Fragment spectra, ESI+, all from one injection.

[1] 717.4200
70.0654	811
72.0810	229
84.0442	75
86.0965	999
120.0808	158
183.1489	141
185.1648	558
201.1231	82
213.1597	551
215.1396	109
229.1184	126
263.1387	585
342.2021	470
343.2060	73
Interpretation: Ion C36H57N6O9+, likely [M+H]+ of C36H56N6O9; structure open. Class: Carboxylic acids and derivatives. Confidence 0.96. Elutes at 222 s.
Structure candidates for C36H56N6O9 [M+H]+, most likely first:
CCC(C)C(N)C(=O)NC(C(=O)NC(CCC(=O)O)C(=O)NC(C(=O)N1CCCC1C(=O)NC(Cc1ccccc1)C(=O)O)C(C)CC)C(C)C (in silico), p=0.10
something else, p=0.90
Peaks:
342.2021 = C16H28N3O5+
263.1387 = C14H19N2O3+
229.1184 = C10H17N2O4+
215.1396 = C10H19N2O3+
213.1597 = C11H21N2O2+
201.1231 = C9H17N2O3+
185.1648 = C10H21N2O+
183.1489 = C10H19N2O+
120.0808 = C8H10N+
86.0965 = C5H12N+
84.0442 = C4H6NO+
72.0810 = C4H10N+
70.0654 = C4H8N+

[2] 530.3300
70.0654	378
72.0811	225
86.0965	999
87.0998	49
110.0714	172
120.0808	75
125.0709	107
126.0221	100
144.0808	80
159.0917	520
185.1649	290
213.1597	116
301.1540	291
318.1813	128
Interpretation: Ion C28H44N5O5+, likely [M+H]+ of C28H43N5O5; structure open. Class: Polypeptides. Confidence 0.97. Elutes at 225 s.
Peaks:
318.1813 = C17H24N3O3+
301.1540 = C17H21N2O3+
213.1597 = C11H21N2O2+
185.1649 = C10H21N2O+
159.0917 = C10H11N2+
144.0808 = C10H10N+
125.0709 = C6H9N2O+
120.0808 = C8H10N+
110.0714 = C5H8N3+
86.0965 = C5H12N+
72.0811 = C4H10N+
70.0654 = C4H8N+

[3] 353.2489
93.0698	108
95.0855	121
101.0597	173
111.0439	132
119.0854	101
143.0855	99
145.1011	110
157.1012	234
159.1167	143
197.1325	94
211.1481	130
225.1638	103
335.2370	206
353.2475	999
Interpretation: The ion is C24H33O2+. Class: Steroids and steroid derivatives. Confidence 0.99. Elutes at 231 s.
Peaks:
353.2475 = C24H33O2+ precursor
335.2370 = C24H31O+
225.1638 = C17H21+
211.1481 = C16H19+
197.1325 = C15H17+
159.1167 = C12H15+
157.1012 = C12H13+
145.1011 = C11H13+
143.0855 = C11H11+
119.0854 = C9H11+
111.0439 = C6H7O2+
101.0597 = C5H9O2+
95.0855 = C7H11+
93.0698 = C7H9+

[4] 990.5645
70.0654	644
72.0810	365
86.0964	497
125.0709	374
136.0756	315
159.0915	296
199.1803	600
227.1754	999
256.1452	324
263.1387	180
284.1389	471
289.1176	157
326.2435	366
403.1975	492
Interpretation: Ion C51H76N9O11+, likely [M+H]+ of C51H75N9O11; structure open. Class: Polypeptides. Confidence 0.92. Elutes at 234 s.
Peaks:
326.2435 = C17H32N3O3+
289.1176 = C15H17N2O4+
284.1389 = C16H18N3O2+
263.1387 = C14H19N2O3+
256.1452 = C15H18N3O+
227.1754 = C12H23N2O2+
199.1803 = C11H23N2O+
159.0915 = C10H11N2+
136.0756 = C8H10NO+
125.0709 = C6H9N2O+
86.0964 = C5H12N+
72.0810 = C4H10N+
70.0654 = C4H8N+

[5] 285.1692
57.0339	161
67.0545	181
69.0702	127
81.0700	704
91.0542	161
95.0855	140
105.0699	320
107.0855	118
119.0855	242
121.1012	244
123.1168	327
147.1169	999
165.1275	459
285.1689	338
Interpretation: The ion is C15H25O5+. Confidence 0.99. Elutes at 234 s.
Peaks:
285.1689 = C15H25O5+ precursor
165.1275 = C11H17O+
147.1169 = C11H15+
123.1168 = C9H15+
121.1012 = C9H13+
119.0855 = C9H11+
107.0855 = C8H11+
105.0699 = C8H9+
95.0855 = C7H11+
91.0542 = C7H7+
81.0700 = C6H9+
69.0702 = C5H9+
67.0545 = C5H7+
57.0339 = C3H5O+

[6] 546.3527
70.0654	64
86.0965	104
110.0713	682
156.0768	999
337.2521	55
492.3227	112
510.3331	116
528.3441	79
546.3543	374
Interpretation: Ion C30H48N3O6+, likely [M+H]+ of C30H47N3O6; structure open. Class: Steroids and steroid derivatives. Confidence 0.98. Elutes at 235 s.
Structure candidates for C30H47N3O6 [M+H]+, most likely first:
His-CA, CC(CCC(=O)NC(Cc1cnc[nH]1)C(=O)O)C1CCC2C3C(O)CC4CC(O)CCC4(C)C3CC(O)C12C, p=0.14
His-bMCA, CC(CCC(=O)NC(Cc1cnc[nH]1)C(=O)O)C1CCC2C3C(O)C(O)C4CC(O)CCC4(C)C3CCC12C (in silico), p=0.08
something else, p=0.78
Peaks:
546.3543 = C30H48N3O6+ precursor
528.3441 = C30H46N3O5+
510.3331 = C30H44N3O4+
492.3227 = C30H42N3O3+
337.2521 = C24H33O+
156.0768 = C6H10N3O2+
110.0713 = C5H8N3+
86.0965 = C5H12N+
70.0654 = C4H8N+

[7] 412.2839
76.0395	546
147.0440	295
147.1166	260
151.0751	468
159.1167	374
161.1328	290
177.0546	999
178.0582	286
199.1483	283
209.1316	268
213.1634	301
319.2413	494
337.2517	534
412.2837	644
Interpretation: The ion is C26H38NO3+. Class: Steroids and steroid derivatives. Confidence 1.00. Elutes at 237 s.
Peaks:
412.2837 = C26H38NO3+ precursor
337.2517 = C24H33O+
319.2413 = C24H31+
213.1634 = C16H21+
209.1316 = C16H17+
199.1483 = C15H19+
177.0546 = C10H9O3+
161.1328 = C12H17+
159.1167 = C12H15+
151.0751 = C9H11O2+
147.1166 = C11H15+
147.0440 = C9H7O2+
76.0395 = C2H6NO2+

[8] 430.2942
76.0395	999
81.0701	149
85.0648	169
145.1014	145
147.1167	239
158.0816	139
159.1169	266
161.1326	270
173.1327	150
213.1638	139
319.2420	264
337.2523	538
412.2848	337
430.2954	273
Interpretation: The ion is C26H40NO4+. Class: Steroids and steroid derivatives. Confidence 1.00. Elutes at 238 s.
Peaks:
430.2954 = C26H40NO4+ precursor
412.2848 = C26H38NO3+
337.2523 = C24H33O+
319.2420 = C24H31+
213.1638 = C16H21+
173.1327 = C13H17+
161.1326 = C12H17+
159.1169 = C12H15+
158.0816 = C7H12NO3+
147.1167 = C11H15+
145.1014 = C11H13+
85.0648 = C5H9O+
81.0701 = C6H9+
76.0395 = C2H6NO2+

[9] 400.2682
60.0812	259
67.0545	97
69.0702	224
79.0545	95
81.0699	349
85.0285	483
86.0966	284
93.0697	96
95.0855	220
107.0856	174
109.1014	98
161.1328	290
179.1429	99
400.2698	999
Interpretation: Lipid: CAR 14:2;O2 (C21H37NO6, [M+H]+). Elutes at 239 s.
Peaks:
400.2698 = C21H38NO6+ precursor
179.1429 = C12H19O+
161.1328 = C12H17+
109.1014 = C8H13+
107.0856 = C8H11+
95.0855 = C7H11+
93.0697 = C7H9+
86.0966 = C5H12N+
85.0285 = C4H5O2+
81.0699 = C6H9+
79.0545 = C6H7+
69.0702 = C5H9+
67.0545 = C5H7+
60.0812 = C3H10N+

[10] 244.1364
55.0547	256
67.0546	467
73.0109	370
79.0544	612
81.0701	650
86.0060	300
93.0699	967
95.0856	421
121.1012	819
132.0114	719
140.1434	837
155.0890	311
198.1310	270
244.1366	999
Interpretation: The ion is C12H22NO2S+. Class: Carboxylic acids and derivatives. Confidence 0.98. Elutes at 242 s.
Peaks:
244.1366 = C12H22NO2S+ precursor
198.1310 = C11H20NS+
155.0890 = C9H15S+
140.1434 = C9H18N+
132.0114 = C4H6NO2S+
121.1012 = C9H13+
95.0856 = C7H11+
93.0699 = C7H9+
86.0060 = C3H4NS+
81.0701 = C6H9+
79.0544 = C6H7+
73.0109 = C3H5S+
67.0546 = C5H7+
55.0547 = C4H7+

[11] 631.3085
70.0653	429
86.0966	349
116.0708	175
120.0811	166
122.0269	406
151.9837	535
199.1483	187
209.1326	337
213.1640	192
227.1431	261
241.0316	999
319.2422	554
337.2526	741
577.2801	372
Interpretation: Ion C30H51N2O8S2+, likely [M+H]+ of C30H50N2O8S2; structure open. Class: Steroids and steroid derivatives. Confidence 0.92. Elutes at 243 s.
Structure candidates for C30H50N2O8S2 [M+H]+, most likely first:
CC(CCC(=O)NC(CSSCC(N)C(=O)O)C(=O)O)C1CCC2C3C(O)CC4CC(O)CCC4(C)C3CC(O)C12C (in silico), p=0.23
something else, p=0.77
Peaks:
227.1431 = C16H19O+
213.1640 = C16H21+
199.1483 = C15H19+
151.9837 = C3H6NO2S2+
122.0269 = C3H8NO2S+
120.0811 = C8H10N+
116.0708 = C5H10NO2+
86.0966 = C5H12N+
70.0653 = C4H8N+

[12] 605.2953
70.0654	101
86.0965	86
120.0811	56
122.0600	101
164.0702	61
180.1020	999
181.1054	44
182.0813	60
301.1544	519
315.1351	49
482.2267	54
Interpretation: Ion C33H41N4O7+, likely [M+H]+ of C33H40N4O7; structure open. Class: Tetrapyrroles and derivatives. Confidence 0.93. Elutes at 243 s.
Peaks:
482.2267 = C26H32N3O6+
315.1351 = C17H19N2O4+
301.1544 = C17H21N2O3+
182.0813 = C9H12NO3+
180.1020 = C10H14NO2+
164.0702 = C9H10NO2+
122.0600 = C7H8NO+
120.0811 = C8H10N+
86.0965 = C5H12N+
70.0654 = C4H8N+

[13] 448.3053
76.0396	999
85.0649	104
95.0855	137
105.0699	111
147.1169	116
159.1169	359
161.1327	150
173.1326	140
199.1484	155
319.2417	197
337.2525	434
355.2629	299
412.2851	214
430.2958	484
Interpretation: Ion C26H42NO5+, likely [M+H]+ of C26H41NO5; structure open. Class: Steroids and steroid derivatives. Confidence 0.97. Elutes at 244 s.
Structure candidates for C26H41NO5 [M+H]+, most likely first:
7-oxo-glycolithocholate, CC(CCC(=O)NCC(=O)O)C1CCC2C3C(=O)CC4CC(O)CCC4(C)C3CCC12C, p=0.18
CC(CCC(=O)NCC(=O)O)C1CCC2C3CC(=O)C4CC(O)CCC4(C)C3CCC12C (in silico), p=0.03
something else, p=0.79
Peaks:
430.2958 = C26H40NO4+
412.2851 = C26H38NO3+
355.2629 = C24H35O2+
337.2525 = C24H33O+
319.2417 = C24H31+
199.1484 = C15H19+
173.1326 = C13H17+
161.1327 = C12H17+
159.1169 = C12H15+
147.1169 = C11H15+
105.0699 = C8H9+
95.0855 = C7H11+
85.0649 = C5H9O+
76.0396 = C2H6NO2+

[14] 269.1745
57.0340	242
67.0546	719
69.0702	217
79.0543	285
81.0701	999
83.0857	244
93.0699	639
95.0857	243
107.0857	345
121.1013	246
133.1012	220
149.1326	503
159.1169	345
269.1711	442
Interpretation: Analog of MG 18:3; mass difference -84.0939, -C6H12. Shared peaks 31, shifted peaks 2. Ion C15H25O4+, neutral C15H24O4. Reads as C6H12 fewer (shorter chain). Treat the relationship as a lead only. Elutes at 244 s.
Peaks:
159.1169 = C12H15+
149.1326 = C11H17+
133.1012 = C10H13+
121.1013 = C9H13+
107.0857 = C8H11+
95.0857 = C7H11+
93.0699 = C7H9+
83.0857 = C6H11+
81.0701 = C6H9+
79.0543 = C6H7+
69.0702 = C5H9+
67.0546 = C5H7+
57.0340 = C3H5O+

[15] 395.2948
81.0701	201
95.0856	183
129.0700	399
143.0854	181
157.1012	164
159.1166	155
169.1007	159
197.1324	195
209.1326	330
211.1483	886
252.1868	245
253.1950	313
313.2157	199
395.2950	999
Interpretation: The ion is C27H39O2+. Class: Steroids and steroid derivatives. Confidence 0.99. Elutes at 245 s.
Peaks:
395.2950 = C27H39O2+ precursor
313.2157 = C21H29O2+
253.1950 = C19H25+
252.1868 = C19H24+•
211.1483 = C16H19+
209.1326 = C16H17+
197.1324 = C15H17+
169.1007 = C13H13+
159.1166 = C12H15+
157.1012 = C12H13+
143.0854 = C11H11+
129.0700 = C10H9+
95.0856 = C7H11+
81.0701 = C6H9+

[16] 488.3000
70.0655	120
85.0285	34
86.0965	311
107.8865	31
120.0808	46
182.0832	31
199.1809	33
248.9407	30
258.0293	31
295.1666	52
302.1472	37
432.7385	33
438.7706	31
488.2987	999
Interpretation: The ion is C28H42NO6+. Another ion of the same compound would help confirm this. Confidence 0.95. Elutes at 245 s.
Peaks:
488.2987 = C28H42NO6+ precursor
120.0808 = C8H10N+
86.0965 = C5H12N+
85.0285 = C4H5O2+
70.0655 = C4H8N+

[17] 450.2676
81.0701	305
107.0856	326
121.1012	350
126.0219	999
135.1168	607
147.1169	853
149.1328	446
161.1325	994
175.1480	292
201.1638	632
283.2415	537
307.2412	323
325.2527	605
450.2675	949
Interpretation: The ion is C25H40NO4S+. Class: Steroids and steroid derivatives. Confidence 0.99. Elutes at 246 s.
Peaks:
450.2675 = C25H40NO4S+ precursor
325.2527 = C23H33O+
307.2412 = C23H31+
283.2415 = C21H31+
201.1638 = C15H21+
175.1480 = C13H19+
161.1325 = C12H17+
149.1328 = C11H17+
147.1169 = C11H15+
135.1168 = C10H15+
126.0219 = C2H8NO3S+
121.1012 = C9H13+
107.0856 = C8H11+
81.0701 = C6H9+

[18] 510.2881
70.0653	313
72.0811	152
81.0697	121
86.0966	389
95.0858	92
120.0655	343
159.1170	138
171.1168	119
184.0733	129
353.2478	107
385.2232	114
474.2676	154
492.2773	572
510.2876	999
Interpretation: Ion formula probably C27H44NO6S+. Confidence 0.54. Elutes at 246 s.
Peaks:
510.2876 = C27H44NO6S+ precursor
492.2773 = C27H42NO5S+
474.2676 = C27H40NO4S+
353.2478 = C24H33O2+
184.0733 = C9H12O4+•
171.1168 = C13H15+
159.1170 = C12H15+
120.0655 = C4H10NO3+
95.0858 = C7H11+
86.0966 = C5H12N+
81.0697 = C6H9+
72.0811 = C4H10N+
70.0653 = C4H8N+

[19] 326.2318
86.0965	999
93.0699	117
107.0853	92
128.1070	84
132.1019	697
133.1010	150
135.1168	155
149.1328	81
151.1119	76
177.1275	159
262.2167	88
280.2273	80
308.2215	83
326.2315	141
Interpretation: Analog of JA-L-Ile (CCC=CCC1C(=O)CCC1CC(=O)NC(C(=O)O)C(C)CC); mass difference +2.0157, +H2. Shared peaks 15, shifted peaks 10. Likely C18H31NO4, observed as [M+H]+. The link is tentative. Elutes at 246 s.
Peaks:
326.2315 = C18H32NO4+ precursor
308.2215 = C18H30NO3+
280.2273 = C17H30NO2+
262.2167 = C17H28NO+
177.1275 = C12H17O+
151.1119 = C10H15O+
149.1328 = C11H17+
135.1168 = C10H15+
133.1010 = C10H13+
132.1019 = C6H14NO2+
128.1070 = C7H14NO+
107.0853 = C8H11+
93.0699 = C7H9+
86.0965 = C5H12N+

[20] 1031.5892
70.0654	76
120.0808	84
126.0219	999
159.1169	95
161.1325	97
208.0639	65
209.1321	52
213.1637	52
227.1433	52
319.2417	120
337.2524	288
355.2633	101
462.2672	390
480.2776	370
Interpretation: The ion is C52H91N2O14S2+. Class: Steroids and steroid derivatives. Confidence 1.00. Elutes at 247 s.
Structure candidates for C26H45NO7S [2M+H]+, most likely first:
taurohyocholic acid, CC(CCC(=O)NCCS(=O)(=O)O)C1CCC2C3C(O)C(O)C4CC(O)CCC4(C)C3CCC12C, p=0.30
something else, p=0.70
Peaks:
480.2776 = C26H42NO5S+
462.2672 = C26H40NO4S+
355.2633 = C24H35O2+
227.1433 = C16H19O+
213.1637 = C16H21+
208.0639 = C7H14NO4S+
161.1325 = C12H17+
159.1169 = C12H15+
126.0219 = C2H8NO3S+
120.0808 = C8H10N+
70.0654 = C4H8N+

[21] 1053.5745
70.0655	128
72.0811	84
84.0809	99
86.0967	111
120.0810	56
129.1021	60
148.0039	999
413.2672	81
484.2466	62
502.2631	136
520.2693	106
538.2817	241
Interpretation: The ion is C52H90N2NaO14S2+. Class: Steroids and steroid derivatives. Confidence 1.00. Elutes at 248 s.
Structure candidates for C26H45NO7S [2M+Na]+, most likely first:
taurohyocholic acid, CC(CCC(=O)NCCS(=O)(=O)O)C1CCC2C3C(O)C(O)C4CC(O)CCC4(C)C3CCC12C, p=0.13
Taurocholic acid, CC(CCC(=O)NCCS(=O)(=O)O)C1CCC2C3C(O)CC4CC(O)CCC4(C)C3CC(O)C12C, p=0.07
something else, p=0.80
Peaks:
120.0810 = C8H10N+
86.0967 = C5H12N+
84.0809 = C5H10N+
72.0811 = C4H10N+
70.0655 = C4H8N+

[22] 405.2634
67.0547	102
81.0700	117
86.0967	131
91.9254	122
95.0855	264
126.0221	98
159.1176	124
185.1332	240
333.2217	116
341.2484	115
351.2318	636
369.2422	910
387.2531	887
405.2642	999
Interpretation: Formula only (level 4): ion C24H37O5+; adduct uncertain. Elutes at 248 s.
Peaks:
405.2642 = C24H37O5+ precursor
387.2531 = C24H35O4+
369.2422 = C24H33O3+
351.2318 = C24H31O2+
341.2484 = C23H33O2+
333.2217 = C24H29O+
185.1332 = C14H17+
159.1176 = C12H15+
95.0855 = C7H11+
81.0700 = C6H9+
67.0547 = C5H7+

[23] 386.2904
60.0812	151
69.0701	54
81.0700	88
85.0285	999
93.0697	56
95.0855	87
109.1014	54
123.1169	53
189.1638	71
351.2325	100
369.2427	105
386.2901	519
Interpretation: CAR 14:1;O, C21H39NO5, [M+H]+; acylcarnitine by its class-specific fragments. Only the carbons, unsaturation and extra oxygens of the chain are known. Elutes at 251 s.
Peaks:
386.2901 = C21H40NO5+ precursor
189.1638 = C14H21+
123.1169 = C9H15+
109.1014 = C8H13+
95.0855 = C7H11+
93.0697 = C7H9+
85.0285 = C4H5O2+
81.0700 = C6H9+
69.0701 = C5H9+
60.0812 = C3H10N+

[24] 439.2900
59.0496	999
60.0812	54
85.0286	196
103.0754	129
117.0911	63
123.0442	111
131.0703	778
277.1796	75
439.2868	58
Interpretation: Ion C21H43O9+, likely [M+H]+ of C21H42O9; structure open. Class: Organooxygen compounds. Confidence 0.95. Elutes at 252 s.
Structure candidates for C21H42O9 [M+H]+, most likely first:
CC(O)COC(C)COC(C)COC(C)COC(C)COC(C)COC(C)C(=O)O (in silico), p=0.17
CC(O)COC(C)COC(C)COC(C)COC(C)COC(C)COCCC(=O)O, p=0.08
something else, p=0.75
Peaks:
439.2868 = C21H43O9+ precursor
131.0703 = C6H11O3+
123.0442 = C7H7O2+
117.0911 = C6H13O2+
103.0754 = C5H11O2+
85.0286 = C4H5O2+
59.0496 = C3H7O+

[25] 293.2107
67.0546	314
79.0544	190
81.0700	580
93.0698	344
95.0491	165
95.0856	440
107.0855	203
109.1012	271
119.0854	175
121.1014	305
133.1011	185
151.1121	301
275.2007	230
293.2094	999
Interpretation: The ion is C18H29O3+. Class: Fatty Acyls. Confidence 1.00. Elutes at 252 s.
Peaks:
293.2094 = C18H29O3+ precursor
275.2007 = C18H27O2+
151.1121 = C10H15O+
133.1011 = C10H13+
121.1014 = C9H13+
119.0854 = C9H11+
109.1012 = C8H13+
107.0855 = C8H11+
95.0856 = C7H11+
95.0491 = C6H7O+
93.0698 = C7H9+
81.0700 = C6H9+
79.0544 = C6H7+
67.0546 = C5H7+

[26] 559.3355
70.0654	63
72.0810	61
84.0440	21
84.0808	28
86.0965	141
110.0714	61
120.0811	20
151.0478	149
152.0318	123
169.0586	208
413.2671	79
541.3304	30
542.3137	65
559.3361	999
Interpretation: [M+Na]+ of C29H48N2O7. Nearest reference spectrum Gln-CA, CC(CCC(=O)NC(CCC(N)=O)C(=O)O)C1CCC2C3C(O)CC4CC(O)CCC4(C)C3CC(O)C12C; the fit is partial, so an isomer is as likely. Could also be Gln-aMCA (CC(CCC(=O)NC(CCC(N)=O)C(=O)O)C1CCC2C3C(O)C(O)C4CC(O)CCC4(C)C3CCC12C). Elutes at 252 s.
Peaks:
559.3361 = C29H48N2NaO7+ precursor
169.0586 = C5H10N2NaO3+
152.0318 = C5H7NNaO3+
151.0478 = C5H8N2NaO2+

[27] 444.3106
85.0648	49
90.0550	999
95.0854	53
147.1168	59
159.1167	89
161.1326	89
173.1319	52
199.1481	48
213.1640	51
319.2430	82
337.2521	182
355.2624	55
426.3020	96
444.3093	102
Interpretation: Ion C27H42NO4+, likely [M+H-2H2O]+ of C27H45NO6; structure open. Class: Steroids and steroid derivatives. Confidence 0.81. Elutes at 253 s.
Structure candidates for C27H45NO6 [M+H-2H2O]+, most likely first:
Ala-aMCA, CC(NC(=O)CCC(C)C1CCC2C3C(O)C(O)C4CC(O)CCC4(C)C3CCC12C)C(=O)O (in silico), p=0.22
something else, p=0.78
Peaks:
444.3093 = C27H42NO4+ precursor
355.2624 = C24H35O2+
337.2521 = C24H33O+
319.2430 = C24H31+
213.1640 = C16H21+
199.1481 = C15H19+
173.1319 = C13H17+
161.1326 = C12H17+
159.1167 = C12H15+
147.1168 = C11H15+
95.0854 = C7H11+
90.0550 = C3H8NO2+
85.0648 = C5H9O+

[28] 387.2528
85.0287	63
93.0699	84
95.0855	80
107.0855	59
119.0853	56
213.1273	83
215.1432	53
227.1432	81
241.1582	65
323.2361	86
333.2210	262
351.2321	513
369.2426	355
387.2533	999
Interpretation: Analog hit: 3alpha,6beta,7beta,12alpha-Tetrahydroxy-5beta-cholan-24-oic Acid | CC(CCC(=O)O)C1CCC2C3C(O)C(O)C4CC(O)CCC4(C)C3CC(O)C12C | [M+H-2H2O]+ | delta -2.0157 | -H2. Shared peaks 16, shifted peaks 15. Ion formula C24H35O4+. Treat the relationship as a lead only. Elutes at 256 s.
Peaks:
387.2533 = C24H35O4+ precursor
369.2426 = C24H33O3+
351.2321 = C24H31O2+
333.2210 = C24H29O+
323.2361 = C23H31O+
241.1582 = C17H21O+
227.1432 = C16H19O+
215.1432 = C15H19O+
213.1273 = C15H17O+
119.0853 = C9H11+
107.0855 = C8H11+
95.0855 = C7H11+
93.0699 = C7H9+

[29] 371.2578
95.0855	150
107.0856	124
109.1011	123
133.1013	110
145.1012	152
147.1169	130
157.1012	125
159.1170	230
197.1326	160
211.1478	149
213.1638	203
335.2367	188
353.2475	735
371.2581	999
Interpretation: The ion is C24H35O3+. Class: Steroids and steroid derivatives. Confidence 1.00. Elutes at 257 s.
Peaks:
371.2581 = C24H35O3+ precursor
353.2475 = C24H33O2+
335.2367 = C24H31O+
213.1638 = C16H21+
211.1478 = C16H19+
197.1326 = C15H17+
159.1170 = C12H15+
157.1012 = C12H13+
147.1169 = C11H15+
145.1012 = C11H13+
133.1013 = C10H13+
109.1011 = C8H13+
107.0856 = C8H11+
95.0855 = C7H11+

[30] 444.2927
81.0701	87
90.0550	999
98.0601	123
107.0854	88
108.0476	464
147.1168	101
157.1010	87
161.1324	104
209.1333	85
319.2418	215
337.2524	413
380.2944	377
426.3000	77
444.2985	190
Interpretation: The ion is best explained as C27H42NO2S+. Elutes at 257 s.
Peaks:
380.2944 = C26H38NO+
337.2524 = C24H33O+
319.2418 = C24H31+
209.1333 = C16H17+
161.1324 = C12H17+
157.1010 = C12H13+
147.1168 = C11H15+
108.0476 = C3H10NOS+
107.0854 = C8H11+
98.0601 = C5H8NO+
90.0550 = C3H8NO2+
81.0701 = C6H9+

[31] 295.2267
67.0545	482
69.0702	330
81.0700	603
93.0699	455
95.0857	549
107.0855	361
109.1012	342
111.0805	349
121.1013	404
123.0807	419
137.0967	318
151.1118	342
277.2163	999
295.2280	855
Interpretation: The ion is C18H31O3+. Confidence 1.00. Elutes at 258 s.
Peaks:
295.2280 = C18H31O3+ precursor
277.2163 = C18H29O2+
151.1118 = C10H15O+
137.0967 = C9H13O+
123.0807 = C8H11O+
121.1013 = C9H13+
111.0805 = C7H11O+
109.1012 = C8H13+
107.0855 = C8H11+
95.0857 = C7H11+
93.0699 = C7H9+
81.0700 = C6H9+
69.0702 = C5H9+
67.0545 = C5H7+

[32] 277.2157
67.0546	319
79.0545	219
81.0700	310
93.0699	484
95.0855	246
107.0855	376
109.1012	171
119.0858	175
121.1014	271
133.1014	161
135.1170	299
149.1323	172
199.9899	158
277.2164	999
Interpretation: The ion is C18H29O2+. Confidence 1.00. Elutes at 259 s.
Peaks:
277.2164 = C18H29O2+ precursor
149.1323 = C11H17+
135.1170 = C10H15+
133.1014 = C10H13+
121.1014 = C9H13+
119.0858 = C9H11+
109.1012 = C8H13+
107.0855 = C8H11+
95.0855 = C7H11+
93.0699 = C7H9+
81.0700 = C6H9+
79.0545 = C6H7+
67.0546 = C5H7+

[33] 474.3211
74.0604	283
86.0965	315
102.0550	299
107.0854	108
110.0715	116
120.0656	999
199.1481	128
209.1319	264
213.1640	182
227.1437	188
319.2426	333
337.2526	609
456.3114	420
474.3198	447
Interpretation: The ion is C28H44NO5+. Class: Steroids and steroid derivatives. Confidence 1.00. Elutes at 262 s.
Peaks:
474.3198 = C28H44NO5+ precursor
456.3114 = C28H42NO4+
337.2526 = C24H33O+
227.1437 = C16H19O+
213.1640 = C16H21+
209.1319 = C16H17+
199.1481 = C15H19+
120.0656 = C4H10NO3+
107.0854 = C8H11+
102.0550 = C4H8NO2+
86.0965 = C5H12N+
74.0604 = C3H8NO+

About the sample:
Species: Mus musculus
Mass spectrometer: Q Exactive
Material: ileum
Method: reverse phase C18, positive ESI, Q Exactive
Extract: methanol-water (1:1)
Study: ABX 3D Mouse Plates 1-16
